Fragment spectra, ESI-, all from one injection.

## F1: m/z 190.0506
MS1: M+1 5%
71.0124 2
74.0227 2
102.0544 2
115.0192 25
117.0330 1
118.0294 25 C7H4NO- (loss of C3H4O2)
146.0444 4
190.0505 100 precursor
Annotation?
Ion C10H8NO3-, likely [M-H]- of C10H9NO3; structure open. Confidence 0.73. Eluted at 200 s. CE 35.

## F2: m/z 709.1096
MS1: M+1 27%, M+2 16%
96.9586 100 CH2FS2-
128.0338 30
143.0446 37
160.0058 15 C5H3FNO4-
179.0448 13
210.0872 12
254.0774 21
272.0879 30
288.0645 6
306.0752 37
What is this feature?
Level 4: C38H23FN6O4S2 | [M-H]-. Eluted at 590 s. CE 35.

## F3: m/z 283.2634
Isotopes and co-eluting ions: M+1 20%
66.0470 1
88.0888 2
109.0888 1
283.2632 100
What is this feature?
The ion is C18H35O2-. Confidence 0.92. Eluted at 727 s. CE 35.
Chance of each structure for C18H36O2 [M-H]-: stearic acid, CCCCCCCCCCCCCCCCCC(=O)O (0.44); none of these (0.56)

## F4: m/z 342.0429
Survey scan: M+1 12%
166.0472 79
168.0273 20 C5H7NNaO4-
194.0421 100
238.0326 32 C8H9NNaO6-
What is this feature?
Ion C11H13NNaO10-, likely [M+Na-2H]- of C11H15NO10; structure open. Likely class: Carboxylic acids and derivatives. Another ion of the same compound would help confirm this. Confidence 0.93. Eluted at 763 s. CE 35.

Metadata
Organism: Mus musculus
Mass spectrometer: Thermo Q Exactive Orbitrap
Preparation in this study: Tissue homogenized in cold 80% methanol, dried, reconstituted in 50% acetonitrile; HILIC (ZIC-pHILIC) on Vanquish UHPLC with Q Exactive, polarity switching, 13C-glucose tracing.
Genotype: Akita (diabetic dam)
Material: placenta
Method: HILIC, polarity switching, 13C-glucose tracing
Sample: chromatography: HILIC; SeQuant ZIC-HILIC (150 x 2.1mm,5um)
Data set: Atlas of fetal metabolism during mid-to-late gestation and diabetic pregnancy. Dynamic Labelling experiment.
